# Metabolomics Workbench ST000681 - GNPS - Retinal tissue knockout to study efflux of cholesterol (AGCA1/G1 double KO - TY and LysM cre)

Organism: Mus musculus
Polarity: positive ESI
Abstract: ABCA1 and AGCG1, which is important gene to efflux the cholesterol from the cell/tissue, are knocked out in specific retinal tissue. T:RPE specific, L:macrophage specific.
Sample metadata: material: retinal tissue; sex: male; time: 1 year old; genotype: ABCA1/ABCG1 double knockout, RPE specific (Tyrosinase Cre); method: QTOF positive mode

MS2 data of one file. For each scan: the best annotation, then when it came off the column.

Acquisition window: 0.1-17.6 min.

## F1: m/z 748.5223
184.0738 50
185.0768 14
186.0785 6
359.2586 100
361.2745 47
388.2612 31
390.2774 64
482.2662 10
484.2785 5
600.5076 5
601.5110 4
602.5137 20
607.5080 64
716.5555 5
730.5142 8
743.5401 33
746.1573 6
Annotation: Composition C43H75NO7P+; not identified further. Class: Glycerophospholipids. (p = 1.00). Elutes at 6.30 min.

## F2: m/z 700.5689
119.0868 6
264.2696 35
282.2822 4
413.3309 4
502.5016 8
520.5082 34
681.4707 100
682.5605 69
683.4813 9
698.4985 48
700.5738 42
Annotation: Head-group and chain ions give hexosylceramide: HexCer 18:1;O2/16:0, C40H77NO8, [M+H]+. Double-bond positions are not determined. Elutes at 6.11 min.

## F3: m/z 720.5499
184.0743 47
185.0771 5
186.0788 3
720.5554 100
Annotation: [M+H]+ of PC 31:0, C39H78NO8P (rule-based lipid annotation). Elutes at 6.12 min.

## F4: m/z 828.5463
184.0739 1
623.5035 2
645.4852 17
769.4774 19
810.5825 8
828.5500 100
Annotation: C46H80NNaO8P+; most likely C46H80NO8P as [M+Na]+. No structure assigned. Class: Glycerophospholipids. (p = 0.90). Elutes at 6.06 min.

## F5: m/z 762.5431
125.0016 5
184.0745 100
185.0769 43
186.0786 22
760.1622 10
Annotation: ether phosphatidylcholine; PC O-36:7; C44H76NO7P; [M+H]+. Sum composition; the individual chains are not resolved. Elutes at 6.59 min.

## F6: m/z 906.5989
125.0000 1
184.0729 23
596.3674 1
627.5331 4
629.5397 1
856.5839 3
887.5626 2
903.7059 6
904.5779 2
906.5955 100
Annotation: PC 46:12, C54H84NO8P, [M+H]+; phosphatidylcholine by its class-specific fragments. Sum composition; the individual chains are not resolved. Elutes at 5.93 min.

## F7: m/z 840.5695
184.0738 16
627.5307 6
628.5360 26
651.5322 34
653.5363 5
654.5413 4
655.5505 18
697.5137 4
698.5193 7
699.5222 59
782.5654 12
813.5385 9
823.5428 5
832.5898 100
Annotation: Level 3: PG 40:6 | C46H79O10P | [M+NH4]+. Elutes at 5.92 min.

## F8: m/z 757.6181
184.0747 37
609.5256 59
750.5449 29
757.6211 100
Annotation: Lipid: SM 38:2;O2 (C43H85N2O6P, [M+H]+). Elutes at 6.58 min.

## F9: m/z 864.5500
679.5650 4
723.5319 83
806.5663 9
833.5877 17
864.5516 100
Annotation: Fragments are those of a phosphatidylethanolamine. Mass fits PE 46:12, C51H78NO8P, as [M+H]+. Elutes at 6.14 min.

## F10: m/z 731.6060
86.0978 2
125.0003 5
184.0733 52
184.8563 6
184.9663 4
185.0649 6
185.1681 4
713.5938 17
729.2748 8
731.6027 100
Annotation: Fragment formulas: 713.5938 C41H82N2O5P+, 184.0733 C5H15NO4P+. SM 36:1;O2, C41H83N2O6P, [M+H]+; sphingomyelin by its class-specific fragments. Sum composition; the individual chains are not resolved. Elutes at 6.38 min.

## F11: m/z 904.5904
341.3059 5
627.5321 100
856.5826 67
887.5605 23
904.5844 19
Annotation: Composition C47H87NO13P+; not identified further. Class: Glycerophospholipids. (p = 0.99). Elutes at 5.93 min.

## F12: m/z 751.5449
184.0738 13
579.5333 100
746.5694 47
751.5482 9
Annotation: C40H80O10P+; most likely C40H79O10P as [M+H]+. No structure assigned. Class: Glycerophospholipids. (p = 1.00). Elutes at 6.34 min.

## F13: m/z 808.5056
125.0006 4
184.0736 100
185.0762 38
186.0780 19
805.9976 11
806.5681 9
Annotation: [M+H]+ of PS 38:6, C44H74NO10P. (p = 0.94). Elutes at 5.96 min.

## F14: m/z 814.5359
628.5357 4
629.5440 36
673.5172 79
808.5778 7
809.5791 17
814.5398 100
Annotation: Fragments are those of a phosphatidylethanolamine. Mass fits PE 42:9, C47H76NO8P, as [M+H]+. Elutes at 6.08 min.

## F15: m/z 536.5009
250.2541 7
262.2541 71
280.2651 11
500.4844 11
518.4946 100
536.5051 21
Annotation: C34H66NO3+; most likely C34H65NO3 as [M+H]+. No structure assigned. (p = 1.00). Elutes at 6.28 min.
